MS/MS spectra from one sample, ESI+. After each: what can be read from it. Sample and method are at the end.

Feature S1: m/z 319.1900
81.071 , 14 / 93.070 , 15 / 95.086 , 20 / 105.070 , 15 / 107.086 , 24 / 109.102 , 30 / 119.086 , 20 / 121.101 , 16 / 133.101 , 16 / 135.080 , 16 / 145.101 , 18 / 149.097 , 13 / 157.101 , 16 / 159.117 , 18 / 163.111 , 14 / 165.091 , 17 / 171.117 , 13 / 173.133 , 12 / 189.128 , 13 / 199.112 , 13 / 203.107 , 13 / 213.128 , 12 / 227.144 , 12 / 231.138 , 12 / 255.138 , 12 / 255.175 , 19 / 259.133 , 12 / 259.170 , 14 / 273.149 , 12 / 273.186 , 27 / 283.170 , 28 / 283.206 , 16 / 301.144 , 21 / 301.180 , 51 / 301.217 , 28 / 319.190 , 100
Ion formula C19H27O4+; adduct and structure open. RT 8.7 min.
Peaks: 81.071 = C6H9+ | 93.070 = C7H9+ | 95.086 = C7H11+ | 105.070 = C8H9+ | 107.086 = C8H11+ | 109.102 = C8H13+ | 119.086 = C9H11+ | 149.097 = C10H13O+ | 157.101 = C12H13+ | 163.111 = C11H15O+ | 165.091 = C10H13O2+ | 171.117 = C13H15+ | 173.133 = C13H17+ | 189.128 = C13H17O+ | 199.112 = C14H15O+ | 203.107 = C13H15O2+ | 213.128 = C15H17O+ | 227.144 = C16H19O+ | 231.138 = C15H19O2+ | 255.138 = C17H19O2+ | 255.175 = C18H23O+ | 259.133 = C16H19O3+ | 259.170 = C17H23O2+ | 273.149 = C17H21O3+ | 273.186 = C18H25O2+ | 283.170 = C19H23O2+ | 301.180 = C19H25O3+ | 319.190 = C19H27O4+ precursor

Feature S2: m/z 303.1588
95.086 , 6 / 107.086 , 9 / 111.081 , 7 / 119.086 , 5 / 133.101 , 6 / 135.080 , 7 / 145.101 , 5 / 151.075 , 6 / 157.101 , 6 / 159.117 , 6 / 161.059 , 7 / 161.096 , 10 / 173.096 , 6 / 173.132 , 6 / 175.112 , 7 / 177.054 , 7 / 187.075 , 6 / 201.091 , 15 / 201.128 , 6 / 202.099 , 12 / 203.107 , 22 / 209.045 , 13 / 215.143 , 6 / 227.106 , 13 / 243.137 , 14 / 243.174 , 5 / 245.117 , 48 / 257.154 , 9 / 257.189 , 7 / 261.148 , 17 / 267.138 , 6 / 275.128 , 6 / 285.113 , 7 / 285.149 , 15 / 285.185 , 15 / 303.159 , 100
Ion formula C18H23O4+; adduct and structure open. RT 8.7 min.
Peaks: 95.086 = C7H11+ | 107.086 = C8H11+ | 111.081 = C7H11O+ | 119.086 = C9H11+ | 151.075 = C9H11O2+ | 157.101 = C12H13+ | 161.059 = C10H9O2+ | 161.096 = C11H13O+ | 173.096 = C12H13O+ | 173.132 = C13H17+ | 175.112 = C12H15O+ | 177.054 = C10H9O3+ | 187.075 = C12H11O2+ | 201.091 = C13H13O2+ | 201.128 = C14H17O+ | 202.099 = C13H14O2+• | 203.107 = C13H15O2+ | 215.143 = C15H19O+ | 245.117 = C15H17O3+ | 257.154 = C17H21O2+ | 261.148 = C16H21O3+ | 267.138 = C18H19O2+ | 275.128 = C16H19O4+ | 285.149 = C18H21O3+ | 303.159 = C18H23O4+ precursor

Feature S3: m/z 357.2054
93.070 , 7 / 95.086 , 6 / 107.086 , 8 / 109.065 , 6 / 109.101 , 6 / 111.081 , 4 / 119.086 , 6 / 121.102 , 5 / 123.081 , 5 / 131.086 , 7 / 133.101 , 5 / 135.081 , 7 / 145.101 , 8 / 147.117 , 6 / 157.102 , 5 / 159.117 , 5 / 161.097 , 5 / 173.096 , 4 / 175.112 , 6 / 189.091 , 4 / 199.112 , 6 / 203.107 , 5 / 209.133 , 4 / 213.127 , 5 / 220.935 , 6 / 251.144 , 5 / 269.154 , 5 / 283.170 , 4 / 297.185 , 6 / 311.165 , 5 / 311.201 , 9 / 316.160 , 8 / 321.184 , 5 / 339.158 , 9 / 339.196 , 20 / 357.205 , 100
Ion formula C22H29O4+; adduct and structure open. RT 8.7 min.
Peaks: 93.070 = C7H9+ | 95.086 = C7H11+ | 107.086 = C8H11+ | 109.065 = C7H9O+ | 109.101 = C8H13+ | 111.081 = C7H11O+ | 119.086 = C9H11+ | 123.081 = C8H11O+ | 131.086 = C10H11+ | 147.117 = C11H15+ | 157.102 = C12H13+ | 161.097 = C11H13O+ | 173.096 = C12H13O+ | 175.112 = C12H15O+ | 189.091 = C12H13O2+ | 199.112 = C14H15O+ | 203.107 = C13H15O2+ | 209.133 = C16H17+ | 213.127 = C15H17O+ | 251.144 = C18H19O+ | 269.154 = C18H21O2+ | 283.170 = C19H23O2+ | 297.185 = C20H25O2+ | 311.165 = C20H23O3+ | 311.201 = C21H27O2+ | 339.196 = C22H27O3+ | 357.205 = C22H29O4+ precursor

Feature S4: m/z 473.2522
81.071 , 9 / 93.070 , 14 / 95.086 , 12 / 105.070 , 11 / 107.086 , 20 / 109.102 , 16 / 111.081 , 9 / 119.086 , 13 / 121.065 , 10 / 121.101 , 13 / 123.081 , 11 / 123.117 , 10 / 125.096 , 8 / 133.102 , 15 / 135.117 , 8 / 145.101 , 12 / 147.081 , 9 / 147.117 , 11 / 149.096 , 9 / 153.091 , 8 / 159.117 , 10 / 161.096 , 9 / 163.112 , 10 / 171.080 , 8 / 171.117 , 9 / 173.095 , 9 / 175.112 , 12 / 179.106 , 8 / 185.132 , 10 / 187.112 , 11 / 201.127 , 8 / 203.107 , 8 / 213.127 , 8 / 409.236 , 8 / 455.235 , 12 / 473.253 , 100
Ion formula C27H37O7+; adduct and structure open. RT 8.7 min.
Peaks: 81.071 = C6H9+ | 93.070 = C7H9+ | 95.086 = C7H11+ | 105.070 = C8H9+ | 107.086 = C8H11+ | 109.102 = C8H13+ | 111.081 = C7H11O+ | 119.086 = C9H11+ | 121.065 = C8H9O+ | 123.081 = C8H11O+ | 123.117 = C9H15+ | 125.096 = C8H13O+ | 135.117 = C10H15+ | 147.081 = C10H11O+ | 147.117 = C11H15+ | 149.096 = C10H13O+ | 153.091 = C9H13O2+ | 161.096 = C11H13O+ | 163.112 = C11H15O+ | 171.080 = C12H11O+ | 171.117 = C13H15+ | 175.112 = C12H15O+ | 179.106 = C11H15O2+ | 185.132 = C14H17+ | 187.112 = C13H15O+ | 201.127 = C14H17O+ | 203.107 = C13H15O2+ | 213.127 = C15H17O+ | 473.253 = C27H37O7+ precursor

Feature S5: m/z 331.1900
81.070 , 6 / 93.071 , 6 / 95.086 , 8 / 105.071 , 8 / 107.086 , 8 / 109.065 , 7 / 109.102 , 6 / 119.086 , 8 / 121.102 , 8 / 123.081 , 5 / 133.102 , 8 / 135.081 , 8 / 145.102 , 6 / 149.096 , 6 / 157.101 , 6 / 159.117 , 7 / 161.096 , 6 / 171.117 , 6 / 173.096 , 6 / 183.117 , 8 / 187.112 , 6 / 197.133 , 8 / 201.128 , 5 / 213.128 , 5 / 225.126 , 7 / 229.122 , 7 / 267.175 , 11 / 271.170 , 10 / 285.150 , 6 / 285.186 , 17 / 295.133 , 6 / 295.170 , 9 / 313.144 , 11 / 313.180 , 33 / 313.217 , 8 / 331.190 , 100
Ion formula C20H27O4+; adduct and structure open. RT 8.8 min.
Peaks: 81.070 = C6H9+ | 93.071 = C7H9+ | 95.086 = C7H11+ | 105.071 = C8H9+ | 107.086 = C8H11+ | 109.065 = C7H9O+ | 109.102 = C8H13+ | 119.086 = C9H11+ | 123.081 = C8H11O+ | 149.096 = C10H13O+ | 157.101 = C12H13+ | 161.096 = C11H13O+ | 171.117 = C13H15+ | 173.096 = C12H13O+ | 183.117 = C14H15+ | 187.112 = C13H15O+ | 197.133 = C15H17+ | 201.128 = C14H17O+ | 213.128 = C15H17O+ | 229.122 = C15H17O2+ | 267.175 = C19H23O+ | 271.170 = C18H23O2+ | 285.150 = C18H21O3+ | 285.186 = C19H25O2+ | 295.170 = C20H23O2+ | 313.180 = C20H25O3+ | 331.190 = C20H27O4+ precursor

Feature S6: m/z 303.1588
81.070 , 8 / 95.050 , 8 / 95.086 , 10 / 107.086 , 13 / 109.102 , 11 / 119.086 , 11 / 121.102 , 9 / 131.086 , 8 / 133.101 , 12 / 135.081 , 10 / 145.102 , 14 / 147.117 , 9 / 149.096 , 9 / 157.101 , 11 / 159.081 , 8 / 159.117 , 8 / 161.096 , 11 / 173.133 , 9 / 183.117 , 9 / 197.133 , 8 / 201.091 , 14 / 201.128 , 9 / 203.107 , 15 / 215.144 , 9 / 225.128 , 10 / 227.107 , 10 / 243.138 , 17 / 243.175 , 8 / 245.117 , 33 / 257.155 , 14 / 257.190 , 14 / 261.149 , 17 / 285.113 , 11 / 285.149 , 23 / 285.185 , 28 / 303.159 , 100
Ion formula C18H23O4+; adduct and structure open. RT 8.8 min.
Peaks: 81.070 = C6H9+ | 95.050 = C6H7O+ | 95.086 = C7H11+ | 107.086 = C8H11+ | 109.102 = C8H13+ | 119.086 = C9H11+ | 131.086 = C10H11+ | 147.117 = C11H15+ | 149.096 = C10H13O+ | 157.101 = C12H13+ | 159.081 = C11H11O+ | 161.096 = C11H13O+ | 173.133 = C13H17+ | 183.117 = C14H15+ | 197.133 = C15H17+ | 201.091 = C13H13O2+ | 201.128 = C14H17O+ | 203.107 = C13H15O2+ | 215.144 = C15H19O+ | 225.128 = C16H17O+ | 227.107 = C15H15O2+ | 243.138 = C16H19O2+ | 245.117 = C15H17O3+ | 257.155 = C17H21O2+ | 261.149 = C16H21O3+ | 285.149 = C18H21O3+ | 303.159 = C18H23O4+ precursor

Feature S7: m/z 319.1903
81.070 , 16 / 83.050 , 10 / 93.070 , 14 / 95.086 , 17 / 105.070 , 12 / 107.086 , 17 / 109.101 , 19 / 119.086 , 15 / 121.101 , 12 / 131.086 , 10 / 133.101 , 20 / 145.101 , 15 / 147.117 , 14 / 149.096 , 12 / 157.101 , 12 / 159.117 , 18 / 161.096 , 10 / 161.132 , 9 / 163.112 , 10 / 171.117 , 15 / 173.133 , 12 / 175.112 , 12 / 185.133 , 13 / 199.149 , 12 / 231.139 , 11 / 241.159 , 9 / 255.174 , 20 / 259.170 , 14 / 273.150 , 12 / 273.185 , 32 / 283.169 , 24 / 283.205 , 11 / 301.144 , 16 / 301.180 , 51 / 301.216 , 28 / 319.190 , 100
Ion formula C19H27O4+; adduct and structure open. RT 8.8 min.
Peaks: 81.070 = C6H9+ | 83.050 = C5H7O+ | 93.070 = C7H9+ | 95.086 = C7H11+ | 105.070 = C8H9+ | 107.086 = C8H11+ | 109.101 = C8H13+ | 119.086 = C9H11+ | 131.086 = C10H11+ | 147.117 = C11H15+ | 149.096 = C10H13O+ | 157.101 = C12H13+ | 161.096 = C11H13O+ | 161.132 = C12H17+ | 163.112 = C11H15O+ | 171.117 = C13H15+ | 173.133 = C13H17+ | 175.112 = C12H15O+ | 185.133 = C14H17+ | 199.149 = C15H19+ | 231.139 = C15H19O2+ | 241.159 = C17H21O+ | 259.170 = C17H23O2+ | 273.150 = C17H21O3+ | 273.185 = C18H25O2+ | 283.169 = C19H23O2+ | 301.180 = C19H25O3+ | 319.190 = C19H27O4+ precursor

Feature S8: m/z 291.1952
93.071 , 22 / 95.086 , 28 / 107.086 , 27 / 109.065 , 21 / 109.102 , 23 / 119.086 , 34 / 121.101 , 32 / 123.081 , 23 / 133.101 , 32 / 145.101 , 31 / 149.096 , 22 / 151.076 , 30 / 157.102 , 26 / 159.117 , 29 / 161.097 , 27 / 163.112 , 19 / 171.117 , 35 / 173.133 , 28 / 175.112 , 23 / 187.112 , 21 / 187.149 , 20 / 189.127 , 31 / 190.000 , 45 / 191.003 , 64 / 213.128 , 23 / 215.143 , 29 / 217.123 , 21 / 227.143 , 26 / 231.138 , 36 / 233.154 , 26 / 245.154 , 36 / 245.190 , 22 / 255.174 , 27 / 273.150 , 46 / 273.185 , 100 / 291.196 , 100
Ion formula C18H27O3+; adduct and structure open. RT 8.8 min.
Peaks: 93.071 = C7H9+ | 95.086 = C7H11+ | 107.086 = C8H11+ | 109.065 = C7H9O+ | 109.102 = C8H13+ | 119.086 = C9H11+ | 123.081 = C8H11O+ | 149.096 = C10H13O+ | 151.076 = C9H11O2+ | 157.102 = C12H13+ | 161.097 = C11H13O+ | 163.112 = C11H15O+ | 171.117 = C13H15+ | 173.133 = C13H17+ | 175.112 = C12H15O+ | 187.112 = C13H15O+ | 187.149 = C14H19+ | 189.127 = C13H17O+ | 213.128 = C15H17O+ | 215.143 = C15H19O+ | 217.123 = C14H17O2+ | 227.143 = C16H19O+ | 231.138 = C15H19O2+ | 233.154 = C15H21O2+ | 245.154 = C16H21O2+ | 245.190 = C17H25O+ | 255.174 = C18H23O+ | 273.185 = C18H25O2+ | 291.196 = C18H27O3+ precursor

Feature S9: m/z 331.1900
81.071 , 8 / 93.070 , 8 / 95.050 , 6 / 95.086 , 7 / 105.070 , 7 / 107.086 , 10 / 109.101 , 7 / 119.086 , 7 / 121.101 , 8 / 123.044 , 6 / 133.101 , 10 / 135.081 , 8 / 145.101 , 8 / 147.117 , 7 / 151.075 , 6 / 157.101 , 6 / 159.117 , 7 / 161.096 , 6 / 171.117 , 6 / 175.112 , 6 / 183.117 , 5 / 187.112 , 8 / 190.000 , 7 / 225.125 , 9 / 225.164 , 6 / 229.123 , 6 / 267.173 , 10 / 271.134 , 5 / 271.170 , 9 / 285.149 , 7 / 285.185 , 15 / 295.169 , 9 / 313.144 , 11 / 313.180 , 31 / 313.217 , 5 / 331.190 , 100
Ion formula C20H27O4+; adduct and structure open. RT 8.9 min.
Peaks: 81.071 = C6H9+ | 93.070 = C7H9+ | 95.050 = C6H7O+ | 95.086 = C7H11+ | 105.070 = C8H9+ | 107.086 = C8H11+ | 109.101 = C8H13+ | 119.086 = C9H11+ | 123.044 = C7H7O2+ | 147.117 = C11H15+ | 151.075 = C9H11O2+ | 157.101 = C12H13+ | 161.096 = C11H13O+ | 171.117 = C13H15+ | 175.112 = C12H15O+ | 183.117 = C14H15+ | 187.112 = C13H15O+ | 225.164 = C17H21+ | 229.123 = C15H17O2+ | 271.134 = C17H19O3+ | 271.170 = C18H23O2+ | 285.149 = C18H21O3+ | 285.185 = C19H25O2+ | 295.169 = C20H23O2+ | 313.180 = C20H25O3+ | 331.190 = C20H27O4+ precursor

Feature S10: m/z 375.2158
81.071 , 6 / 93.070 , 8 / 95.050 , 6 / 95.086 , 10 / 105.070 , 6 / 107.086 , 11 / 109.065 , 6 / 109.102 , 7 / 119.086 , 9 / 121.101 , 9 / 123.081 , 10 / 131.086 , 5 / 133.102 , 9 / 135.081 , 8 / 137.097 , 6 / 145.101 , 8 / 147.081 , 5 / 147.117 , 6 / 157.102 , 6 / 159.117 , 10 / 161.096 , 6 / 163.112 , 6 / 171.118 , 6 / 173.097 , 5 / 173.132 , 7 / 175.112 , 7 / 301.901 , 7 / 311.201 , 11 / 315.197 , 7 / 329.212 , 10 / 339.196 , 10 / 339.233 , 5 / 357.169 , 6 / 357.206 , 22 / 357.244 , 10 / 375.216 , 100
Ion formula C22H31O5+; adduct and structure open. RT 8.9 min.
Peaks: 81.071 = C6H9+ | 93.070 = C7H9+ | 95.050 = C6H7O+ | 95.086 = C7H11+ | 105.070 = C8H9+ | 107.086 = C8H11+ | 109.065 = C7H9O+ | 109.102 = C8H13+ | 119.086 = C9H11+ | 123.081 = C8H11O+ | 131.086 = C10H11+ | 137.097 = C9H13O+ | 147.081 = C10H11O+ | 147.117 = C11H15+ | 157.102 = C12H13+ | 161.096 = C11H13O+ | 163.112 = C11H15O+ | 171.118 = C13H15+ | 173.097 = C12H13O+ | 173.132 = C13H17+ | 175.112 = C12H15O+ | 311.201 = C21H27O2+ | 315.197 = C20H27O3+ | 329.212 = C21H29O3+ | 339.196 = C22H27O3+ | 357.206 = C22H29O4+ | 375.216 = C22H31O5+ precursor

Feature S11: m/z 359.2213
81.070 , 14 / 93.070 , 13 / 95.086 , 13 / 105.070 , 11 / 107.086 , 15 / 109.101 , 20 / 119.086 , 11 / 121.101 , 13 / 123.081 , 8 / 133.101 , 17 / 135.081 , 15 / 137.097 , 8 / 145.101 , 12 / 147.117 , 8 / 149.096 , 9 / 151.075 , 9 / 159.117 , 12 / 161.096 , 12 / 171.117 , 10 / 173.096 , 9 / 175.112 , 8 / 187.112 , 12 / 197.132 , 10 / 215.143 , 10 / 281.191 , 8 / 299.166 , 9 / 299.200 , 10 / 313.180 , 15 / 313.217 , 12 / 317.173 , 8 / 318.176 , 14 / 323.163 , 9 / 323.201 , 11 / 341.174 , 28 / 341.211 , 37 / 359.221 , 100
Ion formula C22H31O4+; adduct and structure open. RT 8.9 min.
Peaks: 81.070 = C6H9+ | 93.070 = C7H9+ | 95.086 = C7H11+ | 105.070 = C8H9+ | 107.086 = C8H11+ | 109.101 = C8H13+ | 119.086 = C9H11+ | 123.081 = C8H11O+ | 137.097 = C9H13O+ | 147.117 = C11H15+ | 149.096 = C10H13O+ | 151.075 = C9H11O2+ | 161.096 = C11H13O+ | 171.117 = C13H15+ | 173.096 = C12H13O+ | 175.112 = C12H15O+ | 187.112 = C13H15O+ | 197.132 = C15H17+ | 215.143 = C15H19O+ | 281.191 = C20H25O+ | 299.166 = C19H23O3+ | 313.180 = C20H25O3+ | 313.217 = C21H29O2+ | 323.201 = C22H27O2+ | 341.211 = C22H29O3+ | 359.221 = C22H31O4+ precursor

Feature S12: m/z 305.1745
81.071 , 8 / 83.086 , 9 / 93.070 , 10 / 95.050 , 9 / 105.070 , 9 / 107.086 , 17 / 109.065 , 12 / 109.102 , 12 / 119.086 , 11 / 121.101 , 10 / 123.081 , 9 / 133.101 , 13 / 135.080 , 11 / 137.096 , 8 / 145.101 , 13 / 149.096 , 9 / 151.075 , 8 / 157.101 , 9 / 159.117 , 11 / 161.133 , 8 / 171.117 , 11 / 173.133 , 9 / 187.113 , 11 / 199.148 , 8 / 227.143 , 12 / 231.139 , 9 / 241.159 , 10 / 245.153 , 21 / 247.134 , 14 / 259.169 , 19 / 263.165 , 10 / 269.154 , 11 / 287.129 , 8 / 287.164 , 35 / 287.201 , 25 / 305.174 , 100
Ion formula C18H25O4+; adduct and structure open. RT 8.9 min.
Peaks: 81.071 = C6H9+ | 83.086 = C6H11+ | 93.070 = C7H9+ | 95.050 = C6H7O+ | 105.070 = C8H9+ | 107.086 = C8H11+ | 109.065 = C7H9O+ | 109.102 = C8H13+ | 119.086 = C9H11+ | 123.081 = C8H11O+ | 137.096 = C9H13O+ | 149.096 = C10H13O+ | 151.075 = C9H11O2+ | 157.101 = C12H13+ | 161.133 = C12H17+ | 171.117 = C13H15+ | 173.133 = C13H17+ | 187.113 = C13H15O+ | 199.148 = C15H19+ | 227.143 = C16H19O+ | 231.139 = C15H19O2+ | 241.159 = C17H21O+ | 247.134 = C15H19O3+ | 259.169 = C17H23O2+ | 263.165 = C16H23O3+ | 269.154 = C18H21O2+ | 287.164 = C18H23O3+ | 305.174 = C18H25O4+ precursor

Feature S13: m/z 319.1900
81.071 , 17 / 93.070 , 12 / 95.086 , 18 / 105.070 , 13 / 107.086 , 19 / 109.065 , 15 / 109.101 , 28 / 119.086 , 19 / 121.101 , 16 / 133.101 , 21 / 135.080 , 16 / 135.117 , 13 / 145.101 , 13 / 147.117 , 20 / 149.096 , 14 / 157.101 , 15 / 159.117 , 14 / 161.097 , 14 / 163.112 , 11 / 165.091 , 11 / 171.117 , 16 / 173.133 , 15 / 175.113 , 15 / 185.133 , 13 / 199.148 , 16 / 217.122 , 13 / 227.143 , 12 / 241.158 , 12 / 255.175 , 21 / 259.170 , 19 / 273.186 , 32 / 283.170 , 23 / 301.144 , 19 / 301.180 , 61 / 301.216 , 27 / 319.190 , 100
Ion formula C19H27O4+; adduct and structure open. RT 8.9 min.
Peaks: 81.071 = C6H9+ | 93.070 = C7H9+ | 95.086 = C7H11+ | 105.070 = C8H9+ | 107.086 = C8H11+ | 109.065 = C7H9O+ | 109.101 = C8H13+ | 119.086 = C9H11+ | 135.117 = C10H15+ | 147.117 = C11H15+ | 149.096 = C10H13O+ | 157.101 = C12H13+ | 161.097 = C11H13O+ | 163.112 = C11H15O+ | 165.091 = C10H13O2+ | 171.117 = C13H15+ | 173.133 = C13H17+ | 175.113 = C12H15O+ | 185.133 = C14H17+ | 199.148 = C15H19+ | 217.122 = C14H17O2+ | 227.143 = C16H19O+ | 255.175 = C18H23O+ | 259.170 = C17H23O2+ | 273.186 = C18H25O2+ | 283.170 = C19H23O2+ | 301.180 = C19H25O3+ | 319.190 = C19H27O4+ precursor

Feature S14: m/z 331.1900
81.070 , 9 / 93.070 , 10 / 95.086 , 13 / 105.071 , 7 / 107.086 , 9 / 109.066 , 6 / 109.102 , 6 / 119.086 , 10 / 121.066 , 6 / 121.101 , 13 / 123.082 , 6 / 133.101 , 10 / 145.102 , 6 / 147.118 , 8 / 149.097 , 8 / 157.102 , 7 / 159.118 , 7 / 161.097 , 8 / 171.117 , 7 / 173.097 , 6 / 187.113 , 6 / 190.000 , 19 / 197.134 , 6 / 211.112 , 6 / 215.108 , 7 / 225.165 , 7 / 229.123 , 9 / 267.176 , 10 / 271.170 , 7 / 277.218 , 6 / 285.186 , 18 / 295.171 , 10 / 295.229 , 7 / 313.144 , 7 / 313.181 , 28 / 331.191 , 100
Ion formula C20H27O4+; adduct and structure open. RT 9.0 min.
Peaks: 81.070 = C6H9+ | 93.070 = C7H9+ | 95.086 = C7H11+ | 105.071 = C8H9+ | 107.086 = C8H11+ | 109.066 = C7H9O+ | 109.102 = C8H13+ | 119.086 = C9H11+ | 121.066 = C8H9O+ | 123.082 = C8H11O+ | 147.118 = C11H15+ | 149.097 = C10H13O+ | 157.102 = C12H13+ | 161.097 = C11H13O+ | 171.117 = C13H15+ | 173.097 = C12H13O+ | 187.113 = C13H15O+ | 211.112 = C15H15O+ | 215.108 = C14H15O2+ | 225.165 = C17H21+ | 229.123 = C15H17O2+ | 271.170 = C18H23O2+ | 285.186 = C19H25O2+ | 295.171 = C20H23O2+ | 313.181 = C20H25O3+ | 331.191 = C20H27O4+ precursor

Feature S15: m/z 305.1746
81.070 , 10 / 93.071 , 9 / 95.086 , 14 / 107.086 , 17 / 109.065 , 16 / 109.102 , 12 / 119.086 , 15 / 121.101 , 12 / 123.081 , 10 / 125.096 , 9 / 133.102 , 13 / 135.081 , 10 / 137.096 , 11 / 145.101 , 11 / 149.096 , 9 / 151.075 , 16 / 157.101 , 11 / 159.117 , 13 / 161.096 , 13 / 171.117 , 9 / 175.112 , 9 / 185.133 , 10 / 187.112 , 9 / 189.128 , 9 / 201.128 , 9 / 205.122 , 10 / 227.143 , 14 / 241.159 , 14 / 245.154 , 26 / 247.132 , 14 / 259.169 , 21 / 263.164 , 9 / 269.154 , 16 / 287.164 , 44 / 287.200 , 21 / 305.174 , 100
Ion formula C18H25O4+; adduct and structure open. RT 9.0 min.
Peaks: 81.070 = C6H9+ | 93.071 = C7H9+ | 95.086 = C7H11+ | 107.086 = C8H11+ | 109.065 = C7H9O+ | 109.102 = C8H13+ | 119.086 = C9H11+ | 123.081 = C8H11O+ | 125.096 = C8H13O+ | 137.096 = C9H13O+ | 149.096 = C10H13O+ | 151.075 = C9H11O2+ | 157.101 = C12H13+ | 161.096 = C11H13O+ | 171.117 = C13H15+ | 175.112 = C12H15O+ | 185.133 = C14H17+ | 187.112 = C13H15O+ | 189.128 = C13H17O+ | 201.128 = C14H17O+ | 205.122 = C13H17O2+ | 227.143 = C16H19O+ | 241.159 = C17H21O+ | 245.154 = C16H21O2+ | 259.169 = C17H23O2+ | 263.164 = C16H23O3+ | 269.154 = C18H21O2+ | 287.164 = C18H23O3+ | 305.174 = C18H25O4+ precursor

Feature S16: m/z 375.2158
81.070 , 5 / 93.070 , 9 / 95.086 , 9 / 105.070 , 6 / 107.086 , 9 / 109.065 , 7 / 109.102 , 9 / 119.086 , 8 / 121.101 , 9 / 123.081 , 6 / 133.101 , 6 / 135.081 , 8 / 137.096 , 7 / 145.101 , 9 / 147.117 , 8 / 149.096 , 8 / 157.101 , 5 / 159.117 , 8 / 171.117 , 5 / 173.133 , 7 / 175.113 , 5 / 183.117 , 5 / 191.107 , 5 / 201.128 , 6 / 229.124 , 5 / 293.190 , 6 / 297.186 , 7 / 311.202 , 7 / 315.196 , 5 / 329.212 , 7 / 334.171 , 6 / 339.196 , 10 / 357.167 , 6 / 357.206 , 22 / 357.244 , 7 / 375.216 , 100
Ion formula C22H31O5+; adduct and structure open. RT 9.0 min.
Peaks: 81.070 = C6H9+ | 93.070 = C7H9+ | 95.086 = C7H11+ | 105.070 = C8H9+ | 107.086 = C8H11+ | 109.065 = C7H9O+ | 109.102 = C8H13+ | 119.086 = C9H11+ | 123.081 = C8H11O+ | 137.096 = C9H13O+ | 147.117 = C11H15+ | 149.096 = C10H13O+ | 157.101 = C12H13+ | 171.117 = C13H15+ | 173.133 = C13H17+ | 175.113 = C12H15O+ | 183.117 = C14H15+ | 191.107 = C12H15O2+ | 201.128 = C14H17O+ | 293.190 = C21H25O+ | 297.186 = C20H25O2+ | 311.202 = C21H27O2+ | 315.196 = C20H27O3+ | 329.212 = C21H29O3+ | 339.196 = C22H27O3+ | 357.206 = C22H29O4+ | 375.216 = C22H31O5+ precursor

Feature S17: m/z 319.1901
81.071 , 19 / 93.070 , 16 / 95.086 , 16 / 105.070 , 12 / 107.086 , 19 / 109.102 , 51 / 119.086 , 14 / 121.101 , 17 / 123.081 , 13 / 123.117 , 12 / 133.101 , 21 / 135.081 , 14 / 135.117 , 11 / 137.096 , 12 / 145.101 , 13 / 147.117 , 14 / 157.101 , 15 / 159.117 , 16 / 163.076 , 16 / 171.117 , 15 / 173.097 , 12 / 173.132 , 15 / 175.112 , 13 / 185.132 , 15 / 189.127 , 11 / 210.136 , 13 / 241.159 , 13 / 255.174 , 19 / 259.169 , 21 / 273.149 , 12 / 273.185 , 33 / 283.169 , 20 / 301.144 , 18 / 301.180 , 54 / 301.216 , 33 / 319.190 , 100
Ion formula C19H27O4+; adduct and structure open. RT 9.1 min.
Peaks: 81.071 = C6H9+ | 93.070 = C7H9+ | 95.086 = C7H11+ | 105.070 = C8H9+ | 107.086 = C8H11+ | 109.102 = C8H13+ | 119.086 = C9H11+ | 123.081 = C8H11O+ | 123.117 = C9H15+ | 135.117 = C10H15+ | 137.096 = C9H13O+ | 147.117 = C11H15+ | 157.101 = C12H13+ | 163.076 = C10H11O2+ | 171.117 = C13H15+ | 173.097 = C12H13O+ | 173.132 = C13H17+ | 175.112 = C12H15O+ | 189.127 = C13H17O+ | 241.159 = C17H21O+ | 259.169 = C17H23O2+ | 273.149 = C17H21O3+ | 273.185 = C18H25O2+ | 283.169 = C19H23O2+ | 301.180 = C19H25O3+ | 319.190 = C19H27O4+ precursor

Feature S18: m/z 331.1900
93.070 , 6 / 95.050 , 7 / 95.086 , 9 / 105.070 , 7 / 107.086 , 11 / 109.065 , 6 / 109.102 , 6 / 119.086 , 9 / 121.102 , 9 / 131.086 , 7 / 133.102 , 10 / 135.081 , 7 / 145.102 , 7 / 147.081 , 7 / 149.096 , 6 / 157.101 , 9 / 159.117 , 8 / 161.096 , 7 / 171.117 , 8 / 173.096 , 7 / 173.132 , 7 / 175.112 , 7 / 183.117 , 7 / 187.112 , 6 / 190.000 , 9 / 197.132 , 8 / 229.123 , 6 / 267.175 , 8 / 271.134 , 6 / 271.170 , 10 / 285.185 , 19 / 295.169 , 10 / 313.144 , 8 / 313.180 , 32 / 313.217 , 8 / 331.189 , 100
Ion formula C20H27O4+; adduct and structure open. RT 9.1 min.
Peaks: 93.070 = C7H9+ | 95.050 = C6H7O+ | 95.086 = C7H11+ | 105.070 = C8H9+ | 107.086 = C8H11+ | 109.065 = C7H9O+ | 109.102 = C8H13+ | 119.086 = C9H11+ | 131.086 = C10H11+ | 147.081 = C10H11O+ | 149.096 = C10H13O+ | 157.101 = C12H13+ | 161.096 = C11H13O+ | 171.117 = C13H15+ | 173.096 = C12H13O+ | 173.132 = C13H17+ | 175.112 = C12H15O+ | 183.117 = C14H15+ | 187.112 = C13H15O+ | 197.132 = C15H17+ | 229.123 = C15H17O2+ | 267.175 = C19H23O+ | 271.134 = C17H19O3+ | 271.170 = C18H23O2+ | 285.185 = C19H25O2+ | 295.169 = C20H23O2+ | 313.180 = C20H25O3+ | 331.189 = C20H27O4+ precursor

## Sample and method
Source given for the study: environmental samples
MS platform: Q Exactive
Preparation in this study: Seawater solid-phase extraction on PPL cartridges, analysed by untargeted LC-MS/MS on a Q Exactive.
Extract: PPL solid-phase extraction
Material: coastal sea water DOM
Data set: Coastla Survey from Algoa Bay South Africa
